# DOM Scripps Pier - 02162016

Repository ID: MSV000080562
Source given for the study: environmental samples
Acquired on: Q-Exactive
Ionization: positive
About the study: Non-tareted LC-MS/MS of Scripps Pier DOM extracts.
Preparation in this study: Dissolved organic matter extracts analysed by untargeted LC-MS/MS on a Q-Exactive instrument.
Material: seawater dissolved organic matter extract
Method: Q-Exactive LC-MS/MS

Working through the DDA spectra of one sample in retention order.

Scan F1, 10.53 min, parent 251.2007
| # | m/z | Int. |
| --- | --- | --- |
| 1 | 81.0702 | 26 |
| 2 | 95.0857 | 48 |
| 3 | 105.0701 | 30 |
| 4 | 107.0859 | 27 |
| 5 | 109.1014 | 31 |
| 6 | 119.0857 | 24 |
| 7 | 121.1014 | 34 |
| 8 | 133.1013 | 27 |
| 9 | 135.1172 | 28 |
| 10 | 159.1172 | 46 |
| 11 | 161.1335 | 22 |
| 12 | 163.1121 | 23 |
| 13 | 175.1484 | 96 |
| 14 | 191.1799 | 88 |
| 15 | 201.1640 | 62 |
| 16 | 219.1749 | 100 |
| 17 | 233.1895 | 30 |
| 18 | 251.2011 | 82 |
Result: The ion is C16H27O2+.
Assigned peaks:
- m/z 251.2011 precursor
- m/z 233.1895 C16H25O+ (H2O lost)
- m/z 219.1749 C15H23O+ (CH4O lost)
- m/z 201.1640 C15H21+ (CH6O2 lost)
- m/z 191.1799 C14H23+ (C2H4O2 lost)
- m/z 175.1484 C13H19+ (C3H8O2 lost)
- m/z 163.1121 C11H15O+ (C5H12O lost)
- m/z 161.1335 C12H17+ (C4H10O2 lost)
- m/z 135.1172 C10H15+
- m/z 133.1013 C10H13+
- m/z 121.1014 C9H13+
- m/z 119.0857 C9H11+
- m/z 109.1014 C8H13+
- m/z 107.0859 C8H11+
- m/z 105.0701 C8H9+
- m/z 95.0857 C7H11+
- m/z 81.0702 C6H9+

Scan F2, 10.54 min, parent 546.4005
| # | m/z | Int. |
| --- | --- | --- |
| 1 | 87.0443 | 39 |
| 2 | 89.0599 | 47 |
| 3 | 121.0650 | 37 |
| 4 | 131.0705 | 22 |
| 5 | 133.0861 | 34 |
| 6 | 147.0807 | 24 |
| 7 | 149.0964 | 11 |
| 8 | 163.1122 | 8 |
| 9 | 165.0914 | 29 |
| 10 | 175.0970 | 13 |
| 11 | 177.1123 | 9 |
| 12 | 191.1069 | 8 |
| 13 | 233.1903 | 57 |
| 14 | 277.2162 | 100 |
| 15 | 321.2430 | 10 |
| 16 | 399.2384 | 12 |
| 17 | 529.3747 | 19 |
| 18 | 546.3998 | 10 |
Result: C29H56NO8+; most likely C29H52O8 as [M+NH4]+. No structure assigned.
Assigned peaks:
- m/z 546.3998 precursor
- m/z 529.3747 C29H53O8+ (NH3 lost)
- m/z 277.2162 C18H29O2+
- m/z 233.1903 C16H25O+
- m/z 191.1069 C12H15O2+
- m/z 175.0970 C8H15O4+
- m/z 165.0914 C10H13O2+
- m/z 163.1122 C11H15O+
- m/z 149.0964 C10H13O+
- m/z 147.0807 C10H11O+
- m/z 131.0705 C6H11O3+
- m/z 121.0650 C8H9O+
- m/z 87.0443 C4H7O2+

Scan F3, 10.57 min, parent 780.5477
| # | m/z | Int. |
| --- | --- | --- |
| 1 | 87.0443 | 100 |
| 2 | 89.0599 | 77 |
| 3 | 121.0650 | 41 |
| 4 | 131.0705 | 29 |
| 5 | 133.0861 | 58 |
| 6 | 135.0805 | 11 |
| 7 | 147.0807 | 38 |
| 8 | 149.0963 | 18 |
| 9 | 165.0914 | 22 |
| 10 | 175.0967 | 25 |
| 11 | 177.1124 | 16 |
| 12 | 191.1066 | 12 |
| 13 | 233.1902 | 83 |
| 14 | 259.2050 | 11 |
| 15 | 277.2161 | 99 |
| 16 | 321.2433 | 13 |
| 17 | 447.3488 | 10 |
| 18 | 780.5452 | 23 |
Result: C40H78NO13+; most likely C40H74O13 as [M+NH4]+. No structure assigned.
Assigned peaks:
- m/z 780.5452 precursor
- m/z 321.2433 C20H33O3+
- m/z 277.2161 C18H29O2+
- m/z 233.1902 C16H25O+
- m/z 191.1066 C12H15O2+
- m/z 177.1124 C8H17O4+
- m/z 175.0967 C8H15O4+
- m/z 165.0914 C10H13O2+
- m/z 149.0963 C10H13O+
- m/z 147.0807 C10H11O+
- m/z 135.0805 C9H11O+
- m/z 133.0861 C6H13O3+
- m/z 131.0705 C6H11O3+
- m/z 121.0650 C8H9O+
- m/z 89.0599 C4H9O2+
- m/z 87.0443 C4H7O2+

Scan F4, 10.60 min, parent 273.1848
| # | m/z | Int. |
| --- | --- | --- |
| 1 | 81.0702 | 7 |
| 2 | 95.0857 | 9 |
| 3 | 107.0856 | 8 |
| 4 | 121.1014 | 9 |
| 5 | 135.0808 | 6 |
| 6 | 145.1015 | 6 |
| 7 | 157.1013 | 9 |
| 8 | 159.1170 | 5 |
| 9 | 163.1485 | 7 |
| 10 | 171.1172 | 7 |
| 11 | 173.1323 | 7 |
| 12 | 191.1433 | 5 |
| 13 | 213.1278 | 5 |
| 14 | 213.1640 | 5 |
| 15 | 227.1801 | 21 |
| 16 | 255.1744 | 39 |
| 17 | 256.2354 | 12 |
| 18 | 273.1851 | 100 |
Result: The ion is C18H25O2+.
Assigned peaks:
- m/z 273.1851 precursor
- m/z 255.1744 C18H23O+ (H2O lost)
- m/z 227.1801 C17H23+ (CH2O2 lost)
- m/z 213.1640 C16H21+ (C2H4O2 lost)
- m/z 213.1278 C15H17O+ (C3H8O lost)
- m/z 191.1433 C13H19O+ (C5H6O lost)
- m/z 173.1323 C13H17+
- m/z 171.1172 C13H15+
- m/z 163.1485 C12H19+
- m/z 159.1170 C12H15+
- m/z 157.1013 C12H13+
- m/z 145.1015 C11H13+
- m/z 135.0808 C9H11O+
- m/z 121.1014 C9H13+
- m/z 107.0856 C8H11+
- m/z 95.0857 C7H11+
- m/z 81.0702 C6H9+

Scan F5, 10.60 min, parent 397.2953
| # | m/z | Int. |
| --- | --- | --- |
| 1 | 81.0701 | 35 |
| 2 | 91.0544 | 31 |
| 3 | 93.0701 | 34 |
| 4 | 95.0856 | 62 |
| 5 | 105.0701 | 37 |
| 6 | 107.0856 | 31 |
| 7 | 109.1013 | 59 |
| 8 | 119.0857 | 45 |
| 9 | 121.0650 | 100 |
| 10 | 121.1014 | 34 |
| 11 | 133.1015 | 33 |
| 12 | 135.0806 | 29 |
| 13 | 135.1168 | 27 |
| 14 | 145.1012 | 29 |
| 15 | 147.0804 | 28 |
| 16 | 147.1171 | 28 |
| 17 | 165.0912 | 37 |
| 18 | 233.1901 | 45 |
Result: The ion is C23H41O5+.
Assigned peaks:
- m/z 233.1901 C16H25O+
- m/z 165.0912 C10H13O2+
- m/z 147.1171 C11H15+
- m/z 147.0804 C10H11O+
- m/z 145.1012 C11H13+
- m/z 135.1168 C10H15+
- m/z 135.0806 C9H11O+
- m/z 133.1015 C10H13+
- m/z 121.1014 C9H13+
- m/z 121.0650 C8H9O+
- m/z 119.0857 C9H11+
- m/z 109.1013 C8H13+
- m/z 107.0856 C8H11+
- m/z 105.0701 C8H9+
- m/z 95.0856 C7H11+
- m/z 93.0701 C7H9+
- m/z 91.0544 C7H7+
- m/z 81.0701 C6H9+

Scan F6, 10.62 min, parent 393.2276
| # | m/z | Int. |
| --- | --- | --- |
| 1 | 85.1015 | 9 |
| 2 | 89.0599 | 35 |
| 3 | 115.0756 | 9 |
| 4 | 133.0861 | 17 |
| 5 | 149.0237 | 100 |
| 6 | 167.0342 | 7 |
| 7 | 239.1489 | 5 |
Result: The ion is C22H33O6+.
Assigned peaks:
- m/z 239.1489 C10H23O6+
- m/z 167.0342 C8H7O4+
- m/z 149.0237 C8H5O3+
- m/z 115.0756 C6H11O2+
- m/z 85.1015 C6H13+

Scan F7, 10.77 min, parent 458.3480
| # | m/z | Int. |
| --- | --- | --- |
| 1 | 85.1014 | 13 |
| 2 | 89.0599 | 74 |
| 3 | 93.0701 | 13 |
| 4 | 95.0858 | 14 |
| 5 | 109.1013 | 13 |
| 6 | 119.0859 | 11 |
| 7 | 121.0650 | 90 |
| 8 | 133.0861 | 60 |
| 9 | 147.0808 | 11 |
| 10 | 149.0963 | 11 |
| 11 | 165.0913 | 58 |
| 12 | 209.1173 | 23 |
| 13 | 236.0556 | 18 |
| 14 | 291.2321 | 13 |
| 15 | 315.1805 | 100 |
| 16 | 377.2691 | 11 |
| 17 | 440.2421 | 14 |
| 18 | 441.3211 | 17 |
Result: The ion is C25H48NO6+. Likely class: Benzene and substituted derivatives.
Assigned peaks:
- m/z 441.3211 C25H45O6+ (NH3 lost)
- m/z 377.2691 C23H37O4+ (C2H11NO2 lost)
- m/z 315.1805 C16H27O6+
- m/z 209.1173 C12H17O3+
- m/z 165.0913 C10H13O2+
- m/z 149.0963 C10H13O+
- m/z 147.0808 C10H11O+
- m/z 121.0650 C8H9O+
- m/z 119.0859 C9H11+
- m/z 109.1013 C8H13+
- m/z 95.0858 C7H11+
- m/z 93.0701 C7H9+
- m/z 85.1014 C6H13+

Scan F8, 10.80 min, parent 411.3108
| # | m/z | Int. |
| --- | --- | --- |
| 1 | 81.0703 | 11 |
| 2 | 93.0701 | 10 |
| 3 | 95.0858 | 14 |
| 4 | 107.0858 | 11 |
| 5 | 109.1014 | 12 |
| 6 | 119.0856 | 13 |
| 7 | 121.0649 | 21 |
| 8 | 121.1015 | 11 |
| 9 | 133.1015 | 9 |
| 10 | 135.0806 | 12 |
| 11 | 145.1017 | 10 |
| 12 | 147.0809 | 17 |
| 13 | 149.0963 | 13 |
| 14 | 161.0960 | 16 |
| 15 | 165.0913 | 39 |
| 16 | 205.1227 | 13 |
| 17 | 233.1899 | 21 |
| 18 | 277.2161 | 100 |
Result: C24H43O5+; most likely C24H42O5 as [M+H]+. No structure assigned.
Assigned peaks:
- m/z 277.2161 C18H29O2+
- m/z 233.1899 C16H25O+
- m/z 205.1227 C13H17O2+
- m/z 165.0913 C10H13O2+
- m/z 161.0960 C11H13O+
- m/z 149.0963 C10H13O+
- m/z 147.0809 C10H11O+
- m/z 145.1017 C11H13+
- m/z 135.0806 C9H11O+
- m/z 133.1015 C10H13+
- m/z 121.1015 C9H13+
- m/z 121.0649 C8H9O+
- m/z 119.0856 C9H11+
- m/z 109.1014 C8H13+
- m/z 107.0858 C8H11+
- m/z 95.0858 C7H11+
- m/z 93.0701 C7H9+
- m/z 81.0703 C6H9+

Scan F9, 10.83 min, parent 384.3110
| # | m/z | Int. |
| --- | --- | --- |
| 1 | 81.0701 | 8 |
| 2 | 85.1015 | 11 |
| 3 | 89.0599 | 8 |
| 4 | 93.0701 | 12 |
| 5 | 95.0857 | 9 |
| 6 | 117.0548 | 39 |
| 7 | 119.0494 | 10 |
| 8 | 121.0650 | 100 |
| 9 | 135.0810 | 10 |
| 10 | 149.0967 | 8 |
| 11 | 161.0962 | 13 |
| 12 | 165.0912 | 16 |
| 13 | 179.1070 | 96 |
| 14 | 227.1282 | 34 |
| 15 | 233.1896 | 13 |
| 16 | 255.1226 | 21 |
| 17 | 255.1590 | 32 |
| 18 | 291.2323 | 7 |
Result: The ion is C22H42NO4+.
Assigned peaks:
- m/z 291.2323 C19H31O2+ (C3H11NO2 lost)
- m/z 255.1590 C14H23O4+
- m/z 227.1282 C12H19O4+
- m/z 179.1070 C11H15O2+
- m/z 165.0912 C10H13O2+
- m/z 161.0962 C11H13O+
- m/z 149.0967 C10H13O+
- m/z 135.0810 C9H11O+
- m/z 121.0650 C8H9O+
- m/z 119.0494 C8H7O+
- m/z 117.0548 C5H9O3+
- m/z 95.0857 C7H11+
- m/z 93.0701 C7H9+
- m/z 85.1015 C6H13+
- m/z 81.0701 C6H9+

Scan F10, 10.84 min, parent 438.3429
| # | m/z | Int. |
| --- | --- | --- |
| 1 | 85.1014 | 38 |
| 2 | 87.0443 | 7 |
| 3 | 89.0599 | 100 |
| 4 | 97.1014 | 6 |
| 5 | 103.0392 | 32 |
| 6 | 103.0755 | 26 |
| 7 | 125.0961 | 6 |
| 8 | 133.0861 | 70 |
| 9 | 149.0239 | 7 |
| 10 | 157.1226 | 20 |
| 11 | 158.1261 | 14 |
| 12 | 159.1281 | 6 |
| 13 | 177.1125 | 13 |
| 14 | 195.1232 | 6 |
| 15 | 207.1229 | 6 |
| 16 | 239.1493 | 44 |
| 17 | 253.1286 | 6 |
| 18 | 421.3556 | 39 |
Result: C22H48NO7+; most likely C22H44O7 as [M+NH4]+. No structure assigned.
Assigned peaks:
- m/z 253.1286 C10H21O7+
- m/z 239.1493 C10H23O6+
- m/z 207.1229 C9H19O5+
- m/z 195.1232 C8H19O5+
- m/z 177.1125 C8H17O4+
- m/z 157.1226 C9H17O2+
- m/z 133.0861 C6H13O3+
- m/z 125.0961 C8H13O+
- m/z 103.0755 C5H11O2+
- m/z 103.0392 C4H7O3+
- m/z 97.1014 C7H13+
- m/z 89.0599 C4H9O2+
- m/z 87.0443 C4H7O2+
- m/z 85.1014 C6H13+
Chance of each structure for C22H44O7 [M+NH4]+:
- 0.30 3,6,9,12,15-Pentaoxaheptacosanoicacid, CCCCCCCCCCCCOCCOCCOCCOCCOCC(=O)O
- 0.03 CCCCCCCCCCCCOC(=O)COCCOCCOCCOCCO (in silico)
- 0.67 other

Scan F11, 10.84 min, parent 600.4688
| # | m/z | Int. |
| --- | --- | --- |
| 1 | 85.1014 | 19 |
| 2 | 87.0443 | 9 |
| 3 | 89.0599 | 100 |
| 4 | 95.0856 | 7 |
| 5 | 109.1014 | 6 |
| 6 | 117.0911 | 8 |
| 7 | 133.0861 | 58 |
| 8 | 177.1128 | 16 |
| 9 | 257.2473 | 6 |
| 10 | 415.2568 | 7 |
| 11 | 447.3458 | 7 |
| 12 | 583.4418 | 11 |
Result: Formula C30H62O10, ion [M+NH4]+. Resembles Polidocanol (CCCCCCCCCCCCOCCOCCOCCOCCOCCOCCOCCOCCOCCO) but not peak for peak; possibly an isomer. Chain, branch and double-bond positions are not determined. Class: Organic oxygen compounds > Organooxygen compounds.
Assigned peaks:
- m/z 583.4418 C30H63O10+ (NH3 lost)
- m/z 257.2473 C16H33O2+
- m/z 177.1128 C8H17O4+
- m/z 133.0861 C6H13O3+
- m/z 117.0911 C6H13O2+
- m/z 89.0599 C4H9O2+
- m/z 85.1014 C6H13+

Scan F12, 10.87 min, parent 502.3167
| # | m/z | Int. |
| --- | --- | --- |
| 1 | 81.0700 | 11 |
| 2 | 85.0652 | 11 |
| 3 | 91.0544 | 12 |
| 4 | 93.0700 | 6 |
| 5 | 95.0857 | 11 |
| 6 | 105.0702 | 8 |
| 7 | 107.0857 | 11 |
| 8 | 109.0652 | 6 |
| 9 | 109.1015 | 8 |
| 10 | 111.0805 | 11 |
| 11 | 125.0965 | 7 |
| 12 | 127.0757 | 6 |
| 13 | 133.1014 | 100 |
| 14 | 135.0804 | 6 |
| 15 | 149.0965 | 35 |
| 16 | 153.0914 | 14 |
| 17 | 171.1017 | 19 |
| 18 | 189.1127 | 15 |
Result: The ion is C29H44NO6+. Likely class: Benzene and substituted derivatives.
Assigned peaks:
- m/z 189.1127 C9H17O4+
- m/z 171.1017 C9H15O3+
- m/z 153.0914 C9H13O2+
- m/z 149.0965 C10H13O+
- m/z 135.0804 C9H11O+
- m/z 133.1014 C10H13+
- m/z 127.0757 C7H11O2+
- m/z 125.0965 C8H13O+
- m/z 111.0805 C7H11O+
- m/z 109.1015 C8H13+
- m/z 109.0652 C7H9O+
- m/z 107.0857 C8H11+
- m/z 105.0702 C8H9+
- m/z 95.0857 C7H11+
- m/z 93.0700 C7H9+
- m/z 91.0544 C7H7+
- m/z 85.0652 C5H9O+
- m/z 81.0700 C6H9+

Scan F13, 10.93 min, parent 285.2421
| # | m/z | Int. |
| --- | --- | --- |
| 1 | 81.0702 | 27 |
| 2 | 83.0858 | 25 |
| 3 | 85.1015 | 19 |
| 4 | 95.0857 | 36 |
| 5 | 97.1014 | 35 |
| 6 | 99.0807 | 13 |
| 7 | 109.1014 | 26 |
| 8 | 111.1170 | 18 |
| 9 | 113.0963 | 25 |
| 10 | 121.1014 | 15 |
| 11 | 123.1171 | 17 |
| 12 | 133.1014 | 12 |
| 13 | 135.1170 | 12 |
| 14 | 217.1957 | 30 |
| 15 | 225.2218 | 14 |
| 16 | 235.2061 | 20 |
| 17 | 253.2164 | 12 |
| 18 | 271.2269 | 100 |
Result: The ion is C17H33O3+.
Assigned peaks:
- m/z 271.2269 C16H31O3+ (CH2 lost)
- m/z 253.2164 C16H29O2+ (CH4O lost)
- m/z 235.2061 C16H27O+ (CH6O2 lost)
- m/z 225.2218 C15H29O+ (C2H4O2 lost)
- m/z 217.1957 C16H25+ (CH8O3 lost)
- m/z 135.1170 C10H15+
- m/z 133.1014 C10H13+
- m/z 123.1171 C9H15+
- m/z 121.1014 C9H13+
- m/z 113.0963 C7H13O+
- m/z 111.1170 C8H15+
- m/z 109.1014 C8H13+
- m/z 99.0807 C6H11O+
- m/z 97.1014 C7H13+
- m/z 95.0857 C7H11+
- m/z 85.1015 C6H13+
- m/z 83.0858 C6H11+
- m/z 81.0702 C6H9+

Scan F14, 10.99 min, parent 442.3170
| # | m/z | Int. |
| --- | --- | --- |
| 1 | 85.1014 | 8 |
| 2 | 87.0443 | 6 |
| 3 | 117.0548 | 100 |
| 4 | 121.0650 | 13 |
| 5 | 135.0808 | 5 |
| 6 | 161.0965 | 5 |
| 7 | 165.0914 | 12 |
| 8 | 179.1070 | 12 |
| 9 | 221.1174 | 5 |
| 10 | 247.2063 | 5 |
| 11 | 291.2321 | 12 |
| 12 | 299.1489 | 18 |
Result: The ion is C24H44NO6+. Likely class: Phenol ethers.
Assigned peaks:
- m/z 299.1489 C15H23O6+
- m/z 291.2321 C19H31O2+
- m/z 247.2063 C17H27O+
- m/z 221.1174 C13H17O3+
- m/z 179.1070 C11H15O2+
- m/z 165.0914 C10H13O2+
- m/z 161.0965 C11H13O+
- m/z 135.0808 C9H11O+
- m/z 121.0650 C8H9O+
- m/z 117.0548 C5H9O3+
- m/z 87.0443 C4H7O2+
- m/z 85.1014 C6H13+

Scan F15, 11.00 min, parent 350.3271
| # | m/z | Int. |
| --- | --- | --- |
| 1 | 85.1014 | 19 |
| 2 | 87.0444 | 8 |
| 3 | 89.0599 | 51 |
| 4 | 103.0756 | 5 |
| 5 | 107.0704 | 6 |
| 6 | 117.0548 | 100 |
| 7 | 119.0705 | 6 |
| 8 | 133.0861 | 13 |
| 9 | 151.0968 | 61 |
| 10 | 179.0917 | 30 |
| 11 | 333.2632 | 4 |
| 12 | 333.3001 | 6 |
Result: C19H44NO4+; most likely C19H40O4 as [M+NH4]+. No structure assigned. Likely class: Organooxygen compounds.
Assigned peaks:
- m/z 333.3001 C19H41O4+ (NH3 lost)
- m/z 151.0968 C6H15O4+
- m/z 119.0705 C5H11O3+
- m/z 117.0548 C5H9O3+
- m/z 107.0704 C4H11O3+
- m/z 103.0756 C5H11O2+
- m/z 87.0444 C4H7O2+
- m/z 85.1014 C6H13+
Chance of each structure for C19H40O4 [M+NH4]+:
- 0.48 2-[2-(2-tridecoxyethoxy)ethoxy]ethanol, CCCCCCCCCCCCCOCCOCCOCCO
- 0.52 other

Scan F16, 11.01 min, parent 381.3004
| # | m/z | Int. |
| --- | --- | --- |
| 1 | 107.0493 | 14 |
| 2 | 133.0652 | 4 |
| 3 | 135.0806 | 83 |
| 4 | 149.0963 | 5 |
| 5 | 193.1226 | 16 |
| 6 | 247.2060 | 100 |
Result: The ion is C23H41O4+.
Assigned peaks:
- m/z 247.2060 C17H27O+
- m/z 193.1226 C12H17O2+
- m/z 149.0963 C10H13O+
- m/z 135.0806 C9H11O+
- m/z 133.0652 C9H9O+
- m/z 107.0493 C7H7O+

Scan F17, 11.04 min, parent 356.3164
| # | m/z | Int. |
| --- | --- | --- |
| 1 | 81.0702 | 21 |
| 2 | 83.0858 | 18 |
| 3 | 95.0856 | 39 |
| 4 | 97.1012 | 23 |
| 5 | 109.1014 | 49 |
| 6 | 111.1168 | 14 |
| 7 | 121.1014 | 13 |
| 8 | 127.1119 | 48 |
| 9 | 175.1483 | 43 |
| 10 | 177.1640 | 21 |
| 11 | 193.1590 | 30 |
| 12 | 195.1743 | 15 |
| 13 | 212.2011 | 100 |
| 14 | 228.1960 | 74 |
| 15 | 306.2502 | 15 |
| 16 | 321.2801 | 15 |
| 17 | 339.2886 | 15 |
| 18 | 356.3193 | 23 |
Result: The ion is C21H42NO3+.
Assigned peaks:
- m/z 356.3193 precursor
- m/z 339.2886 C21H39O3+ (NH3 lost)
- m/z 321.2801 C21H37O2+ (H2O + NH3 lost)
- m/z 228.1960 C13H26NO2+
- m/z 212.2011 C13H26NO+
- m/z 195.1743 C13H23O+
- m/z 193.1590 C13H21O+
- m/z 177.1640 C13H21+
- m/z 175.1483 C13H19+
- m/z 127.1119 C8H15O+
- m/z 121.1014 C9H13+
- m/z 111.1168 C8H15+
- m/z 109.1014 C8H13+
- m/z 97.1012 C7H13+
- m/z 95.0856 C7H11+
- m/z 83.0858 C6H11+
- m/z 81.0702 C6H9+

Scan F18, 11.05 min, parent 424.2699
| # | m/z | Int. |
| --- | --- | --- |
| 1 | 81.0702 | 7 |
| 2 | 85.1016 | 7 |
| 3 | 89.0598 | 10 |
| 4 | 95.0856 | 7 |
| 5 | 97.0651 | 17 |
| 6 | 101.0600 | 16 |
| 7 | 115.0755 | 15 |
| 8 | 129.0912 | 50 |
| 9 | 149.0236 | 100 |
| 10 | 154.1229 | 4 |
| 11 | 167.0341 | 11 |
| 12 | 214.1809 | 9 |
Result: The ion is C23H38NO6+.
Assigned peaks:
- m/z 214.1809 C12H24NO2+
- m/z 167.0341 C8H7O4+
- m/z 154.1229 C9H16NO+
- m/z 149.0236 C8H5O3+
- m/z 129.0912 C7H13O2+
- m/z 115.0755 C6H11O2+
- m/z 101.0600 C5H9O2+
- m/z 97.0651 C6H9O+
- m/z 95.0856 C7H11+
- m/z 85.1016 C6H13+
- m/z 81.0702 C6H9+

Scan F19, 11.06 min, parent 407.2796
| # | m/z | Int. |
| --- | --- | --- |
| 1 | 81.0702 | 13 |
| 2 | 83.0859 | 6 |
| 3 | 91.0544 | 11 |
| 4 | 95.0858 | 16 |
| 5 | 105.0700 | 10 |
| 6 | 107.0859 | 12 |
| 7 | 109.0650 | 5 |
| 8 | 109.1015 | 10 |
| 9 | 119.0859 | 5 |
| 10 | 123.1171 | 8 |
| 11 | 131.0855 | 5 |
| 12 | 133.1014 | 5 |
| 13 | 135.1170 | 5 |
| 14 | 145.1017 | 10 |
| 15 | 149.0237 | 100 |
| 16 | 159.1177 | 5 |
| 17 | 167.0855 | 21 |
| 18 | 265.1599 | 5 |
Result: The ion is C24H39O5+.
Assigned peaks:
- m/z 167.0855 C13H11+
- m/z 159.1177 C12H15+
- m/z 149.0237 C8H5O3+
- m/z 145.1017 C11H13+
- m/z 135.1170 C10H15+
- m/z 133.1014 C10H13+
- m/z 131.0855 C10H11+
- m/z 123.1171 C9H15+
- m/z 119.0859 C9H11+
- m/z 109.1015 C8H13+
- m/z 109.0650 C7H9O+
- m/z 107.0859 C8H11+
- m/z 105.0700 C8H9+
- m/z 95.0858 C7H11+
- m/z 91.0544 C7H7+
- m/z 83.0859 C6H11+
- m/z 81.0702 C6H9+

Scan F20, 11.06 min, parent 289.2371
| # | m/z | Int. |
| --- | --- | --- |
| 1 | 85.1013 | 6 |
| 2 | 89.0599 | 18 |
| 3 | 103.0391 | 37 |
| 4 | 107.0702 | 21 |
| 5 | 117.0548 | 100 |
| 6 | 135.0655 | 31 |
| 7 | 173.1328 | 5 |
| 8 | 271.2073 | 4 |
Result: C16H33O4+; most likely C16H32O4 as [M+H]+. No structure assigned.
Assigned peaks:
- m/z 173.1328 C13H17+
- m/z 135.0655 C5H11O4+
- m/z 117.0548 C5H9O3+
- m/z 107.0702 C4H11O3+
- m/z 103.0391 C4H7O3+
- m/z 85.1013 C6H13+

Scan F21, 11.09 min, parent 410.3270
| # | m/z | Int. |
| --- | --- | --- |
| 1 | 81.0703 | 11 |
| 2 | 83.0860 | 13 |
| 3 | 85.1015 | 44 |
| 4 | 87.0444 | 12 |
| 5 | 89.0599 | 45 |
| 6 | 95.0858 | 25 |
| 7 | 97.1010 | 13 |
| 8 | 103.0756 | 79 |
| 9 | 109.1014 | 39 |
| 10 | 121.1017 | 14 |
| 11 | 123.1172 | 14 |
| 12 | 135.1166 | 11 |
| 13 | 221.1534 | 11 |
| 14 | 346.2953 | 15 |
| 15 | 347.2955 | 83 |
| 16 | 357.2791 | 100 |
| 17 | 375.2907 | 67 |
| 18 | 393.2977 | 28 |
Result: The ion is C24H44NO4+.
Assigned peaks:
- m/z 375.2907 C24H39O3+ (H2O + NH3 lost)
- m/z 357.2791 C24H37O2+ (2 H2O + NH3 lost)
- m/z 347.2955 C23H39O2+ (CH5NO2 lost)
- m/z 346.2953 C19H40NO4+ (C5H4 lost)
- m/z 221.1534 C14H21O2+
- m/z 135.1166 C10H15+
- m/z 123.1172 C9H15+
- m/z 121.1017 C9H13+
- m/z 109.1014 C8H13+
- m/z 103.0756 C5H11O2+
- m/z 97.1010 C7H13+
- m/z 95.0858 C7H11+
- m/z 87.0444 C4H7O2+
- m/z 85.1015 C6H13+
- m/z 83.0860 C6H11+
- m/z 81.0703 C6H9+

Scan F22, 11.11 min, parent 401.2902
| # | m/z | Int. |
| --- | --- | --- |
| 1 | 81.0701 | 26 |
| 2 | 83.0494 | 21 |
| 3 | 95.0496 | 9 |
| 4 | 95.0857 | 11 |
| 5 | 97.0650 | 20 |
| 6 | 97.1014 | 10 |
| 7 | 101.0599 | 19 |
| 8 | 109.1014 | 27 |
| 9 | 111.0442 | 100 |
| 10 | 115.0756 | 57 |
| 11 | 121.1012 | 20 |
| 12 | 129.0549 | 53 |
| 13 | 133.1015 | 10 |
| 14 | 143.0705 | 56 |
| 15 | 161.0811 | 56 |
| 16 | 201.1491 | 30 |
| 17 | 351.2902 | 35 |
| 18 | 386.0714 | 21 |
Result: C22H41O6+; most likely C22H40O6 as [M+H]+. No structure assigned. Likely class: Fatty Acyls.
Assigned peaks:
- m/z 201.1491 C11H21O3+
- m/z 161.0811 C7H13O4+
- m/z 143.0705 C7H11O3+
- m/z 133.1015 C10H13+
- m/z 129.0549 C6H9O3+
- m/z 121.1012 C9H13+
- m/z 115.0756 C6H11O2+
- m/z 111.0442 C6H7O2+
- m/z 109.1014 C8H13+
- m/z 101.0599 C5H9O2+
- m/z 97.1014 C7H13+
- m/z 97.0650 C6H9O+
- m/z 95.0857 C7H11+
- m/z 95.0496 C6H7O+
- m/z 83.0494 C5H7O+
- m/z 81.0701 C6H9+

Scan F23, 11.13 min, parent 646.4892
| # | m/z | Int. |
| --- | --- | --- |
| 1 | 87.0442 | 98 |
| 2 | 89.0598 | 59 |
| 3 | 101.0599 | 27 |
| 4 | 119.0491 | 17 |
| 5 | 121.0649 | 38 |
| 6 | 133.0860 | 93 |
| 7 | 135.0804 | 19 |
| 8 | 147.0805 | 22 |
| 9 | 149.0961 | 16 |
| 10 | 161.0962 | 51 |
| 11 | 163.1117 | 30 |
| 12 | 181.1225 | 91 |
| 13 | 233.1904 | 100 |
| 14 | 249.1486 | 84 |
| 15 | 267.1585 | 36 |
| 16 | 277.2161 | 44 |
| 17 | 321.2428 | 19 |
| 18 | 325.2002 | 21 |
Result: C35H68NO9+; most likely C35H64O9 as [M+NH4]+. No structure assigned.
Assigned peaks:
- m/z 325.2002 C18H29O5+
- m/z 321.2428 C20H33O3+
- m/z 277.2161 C18H29O2+
- m/z 267.1585 C15H23O4+
- m/z 249.1486 C15H21O3+
- m/z 233.1904 C16H25O+
- m/z 181.1225 C11H17O2+
- m/z 163.1117 C11H15O+
- m/z 161.0962 C11H13O+
- m/z 149.0961 C10H13O+
- m/z 147.0805 C10H11O+
- m/z 135.0804 C9H11O+
- m/z 121.0649 C8H9O+
- m/z 119.0491 C8H7O+
- m/z 101.0599 C5H9O2+
- m/z 87.0442 C4H7O2+

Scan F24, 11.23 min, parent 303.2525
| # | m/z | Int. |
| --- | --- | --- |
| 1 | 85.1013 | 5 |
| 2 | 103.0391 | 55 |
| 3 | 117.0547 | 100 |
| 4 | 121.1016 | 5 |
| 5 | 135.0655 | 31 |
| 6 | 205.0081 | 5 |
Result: C17H35O4+; most likely C17H34O4 as [M+H]+. No structure assigned.
Assigned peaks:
- m/z 135.0655 C5H11O4+
- m/z 121.1016 C9H13+
- m/z 117.0547 C5H9O3+
- m/z 103.0391 C4H7O3+
- m/z 85.1013 C6H13+

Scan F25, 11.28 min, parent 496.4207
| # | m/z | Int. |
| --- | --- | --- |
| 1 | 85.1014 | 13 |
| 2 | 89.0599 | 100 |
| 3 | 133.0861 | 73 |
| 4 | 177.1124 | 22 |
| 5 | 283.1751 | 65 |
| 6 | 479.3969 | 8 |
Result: C26H58NO7+; most likely C26H54O7 as [M+NH4]+. No structure assigned. Likely class: Organooxygen compounds.
Assigned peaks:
- m/z 479.3969 C26H55O7+ (NH3 lost)
- m/z 283.1751 C12H27O7+
- m/z 85.1014 C6H13+
Chance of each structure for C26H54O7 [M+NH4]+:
- 0.30 3,6,9,12,15,18-Hexaoxadotriacontan-1-ol, CCCCCCCCCCCCCCOCCOCCOCCOCCOCCOCCO
- 0.07 CCCCCCCCCCCCC(C)OCCOCCOCCOCCOCCOCCO (in silico)
- 0.63 other

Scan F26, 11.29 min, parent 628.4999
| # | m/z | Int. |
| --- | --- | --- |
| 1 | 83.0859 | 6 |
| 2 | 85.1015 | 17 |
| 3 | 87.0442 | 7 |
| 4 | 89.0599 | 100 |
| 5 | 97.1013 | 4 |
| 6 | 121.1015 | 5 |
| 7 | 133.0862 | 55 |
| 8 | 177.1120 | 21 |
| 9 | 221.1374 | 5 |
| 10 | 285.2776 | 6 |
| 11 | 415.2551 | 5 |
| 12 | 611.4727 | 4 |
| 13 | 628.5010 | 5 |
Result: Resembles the [M+NH4]+ spectrum of Polidocanol (CCCCCCCCCCCCOCCOCCOCCOCCOCCOCCOCCOCCOCCO, m/z 600.4681); the precursor differs by +C2H4. Likely C32H66O10, observed as [M+NH4]+. Suggests C2H4 more (chain two carbons longer, or two methyls). The scaffold is a hypothesis.
Assigned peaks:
- m/z 628.5010 precursor
- m/z 611.4727 C32H67O10+ (NH3 lost)
- m/z 415.2551 C18H39O10+
- m/z 177.1120 C8H17O4+
- m/z 133.0862 C6H13O3+
- m/z 97.1013 C7H13+
- m/z 89.0599 C4H9O2+
- m/z 87.0442 C4H7O2+
- m/z 85.1015 C6H13+
- m/z 83.0859 C6H11+

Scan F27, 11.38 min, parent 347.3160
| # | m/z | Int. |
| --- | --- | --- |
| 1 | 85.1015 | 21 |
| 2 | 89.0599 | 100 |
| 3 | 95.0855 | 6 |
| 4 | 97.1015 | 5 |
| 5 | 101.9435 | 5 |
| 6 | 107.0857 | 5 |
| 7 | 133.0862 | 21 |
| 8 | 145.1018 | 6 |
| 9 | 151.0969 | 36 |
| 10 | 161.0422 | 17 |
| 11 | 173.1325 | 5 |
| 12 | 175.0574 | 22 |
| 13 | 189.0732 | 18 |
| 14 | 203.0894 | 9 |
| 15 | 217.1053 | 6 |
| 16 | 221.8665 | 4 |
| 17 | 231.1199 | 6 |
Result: C20H43O4+; most likely C20H42O4 as [M+H]+. No structure assigned. Likely class: Organooxygen compounds.
Assigned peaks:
- m/z 151.0969 C6H15O4+
- m/z 107.0857 C8H11+
- m/z 97.1015 C7H13+
- m/z 95.0855 C7H11+
- m/z 85.1015 C6H13+
Chance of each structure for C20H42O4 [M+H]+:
- 0.53 2-[2-(2-tetradecoxyethoxy)ethoxy]ethanol, CCCCCCCCCCCCCCOCCOCCOCCO
- 0.47 other

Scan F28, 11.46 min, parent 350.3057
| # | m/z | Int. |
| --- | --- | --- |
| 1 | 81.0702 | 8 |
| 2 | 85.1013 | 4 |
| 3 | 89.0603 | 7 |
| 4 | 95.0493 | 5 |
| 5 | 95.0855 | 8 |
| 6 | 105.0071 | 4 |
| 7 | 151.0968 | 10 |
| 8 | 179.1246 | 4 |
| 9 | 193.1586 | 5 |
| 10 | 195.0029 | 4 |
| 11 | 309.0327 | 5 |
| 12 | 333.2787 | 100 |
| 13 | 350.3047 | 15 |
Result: The ion is C22H40NO2+.
Assigned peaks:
- m/z 350.3047 precursor
- m/z 333.2787 C22H37O2+ (NH3 lost)
- m/z 193.1586 C13H21O+
- m/z 95.0855 C7H11+
- m/z 95.0493 C6H7O+
- m/z 85.1013 C6H13+
- m/z 81.0702 C6H9+

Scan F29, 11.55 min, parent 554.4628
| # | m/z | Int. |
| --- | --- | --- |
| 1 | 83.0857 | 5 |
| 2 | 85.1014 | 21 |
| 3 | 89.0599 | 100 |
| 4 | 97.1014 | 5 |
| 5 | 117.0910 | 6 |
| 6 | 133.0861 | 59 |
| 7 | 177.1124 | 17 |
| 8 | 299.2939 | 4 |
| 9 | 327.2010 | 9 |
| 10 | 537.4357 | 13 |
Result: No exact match. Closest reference: Polidocanol, CCCCCCCCCCCCOCCOCCOCCOCCOCCOCCOCCOCCOCCO ([M+NH4]+ 600.4681), shifted by -46.0055 (-CH2O2). So [M+NH4]+ of C29H60O8. The link is tentative.
Assigned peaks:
- m/z 537.4357 C29H61O8+ (NH3 lost)
- m/z 327.2010 C14H31O8+
- m/z 117.0910 C6H13O2+
- m/z 97.1014 C7H13+
- m/z 85.1014 C6H13+
- m/z 83.0857 C6H11+
